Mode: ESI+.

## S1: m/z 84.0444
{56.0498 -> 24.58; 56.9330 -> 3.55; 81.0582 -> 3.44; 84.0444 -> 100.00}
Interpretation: Ion C4H6NO+, likely [M+H]+ of C4H5NO; structure open. Observed at 5.0 min.
Peak formulas, by exact mass: 56.0498: C3H6N+ (loss of CO); 84.0444: precursor

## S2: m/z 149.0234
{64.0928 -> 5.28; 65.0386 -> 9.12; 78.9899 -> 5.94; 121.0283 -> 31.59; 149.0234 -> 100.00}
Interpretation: The ion is C8H5O3+. Observed at 5.0 min.
Peak formulas, by exact mass: 65.0386: C5H5+ (loss of C3O3); 121.0283: C7H5O2+ (loss of CO); 149.0234: precursor

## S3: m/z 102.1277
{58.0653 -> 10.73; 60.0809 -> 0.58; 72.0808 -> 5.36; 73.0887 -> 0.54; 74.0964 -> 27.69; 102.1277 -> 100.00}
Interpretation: Ion C6H16N+, likely [M+H]+ of C6H15N; structure open. Observed at 5.0 min.
Possible structures for C6H15N [M+H]+ (probability): Triethylamine, CCN(CC)CC: 45%; other: 55%
Peak formulas, by exact mass: 58.0653: C3H8N+ (loss of C3H8); 72.0808: C4H10N+ (loss of C2H6); 74.0964: C4H12N+ (loss of C2H4); 102.1277: precursor

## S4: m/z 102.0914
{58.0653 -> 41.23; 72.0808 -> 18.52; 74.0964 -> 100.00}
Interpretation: The ion is C5H12NO+. Observed at 5.0 min.
Peak formulas, by exact mass: 58.0653: C3H8N+ (loss of C2H4O); 72.0808: C4H10N+ (loss of CH2O); 74.0964: C4H12N+ (loss of CO)

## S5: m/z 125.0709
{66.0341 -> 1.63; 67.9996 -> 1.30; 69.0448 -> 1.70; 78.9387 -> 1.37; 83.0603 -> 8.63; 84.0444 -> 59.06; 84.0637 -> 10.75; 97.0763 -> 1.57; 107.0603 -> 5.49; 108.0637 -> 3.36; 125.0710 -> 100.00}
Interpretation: The ion is C6H9N2O+. Observed at 5.1 min.
Peak formulas, by exact mass: 83.0603: C4H7N2+ (loss of C2H2O); 84.0444: C4H6NO+ (loss of C2H3N); 107.0603: C6H7N2+ (loss of H2O); 125.0710: precursor

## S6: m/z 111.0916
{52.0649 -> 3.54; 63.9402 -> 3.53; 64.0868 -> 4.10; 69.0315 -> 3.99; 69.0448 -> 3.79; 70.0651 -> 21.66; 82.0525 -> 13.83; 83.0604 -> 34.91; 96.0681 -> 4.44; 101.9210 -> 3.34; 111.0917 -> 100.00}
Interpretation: The ion is C6H11N2+. Observed at 5.0 min.
Peak formulas, by exact mass: 69.0448: C3H5N2+ (loss of C3H6); 70.0651: C4H8N+ (loss of C2H3N); 83.0604: C4H7N2+ (loss of C2H4); 111.0917: precursor

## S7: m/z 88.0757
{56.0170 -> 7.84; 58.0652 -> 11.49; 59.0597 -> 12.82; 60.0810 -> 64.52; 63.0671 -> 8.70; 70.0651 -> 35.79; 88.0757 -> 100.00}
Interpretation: Ion C4H10NO+, likely [M+H]+ of C4H9NO; structure open. Observed at 5.0 min.
Possible structures for C4H9NO [M+H]+ (probability): Butyramide, CCCC(N)=O: 14%; Isobutyramide, CC(C)C(N)=O: 6%; Morpholine, C1COCCN1: 5%; 3-ethylaziridin-2-ol, CCC1NC1O: 4%; other: 71%
Peak formulas, by exact mass: 58.0652: C3H8N+ (loss of CH2O); 60.0810: C3H10N+ (loss of CO); 70.0651: C4H8N+ (loss of H2O); 88.0757: precursor

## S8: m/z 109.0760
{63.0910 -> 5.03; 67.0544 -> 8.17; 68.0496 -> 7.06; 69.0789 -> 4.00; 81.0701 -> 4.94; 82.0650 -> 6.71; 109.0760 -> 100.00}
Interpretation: The ion is C6H9N2+. Class: Diazines. Observed at 5.0 min.
Peak formulas, by exact mass: 67.0544: C5H7+ (loss of CH2N2); 68.0496: C4H6N+ (loss of C2H3N); 82.0650: C5H8N+ (loss of HCN); 109.0760: precursor

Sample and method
Sample origin: Komagataella phaffii
Acquired on: Q Exactive HF
Study design: Untargeted HILIC LC-MS/MS metabolomics of the yeast Komagataella phaffii, acquired in positive ion mode on a Q Exactive HF. The dataset holds a single run and supports no comparison between groups.
Method: HILIC BEH Amide, positive mode, Q Exactive HF, ddMS2
Title: Komagataella phaffii metabolites BEH Amide 10mM HCOONH4 17min
Tags: yeast, HILIC, metabolites
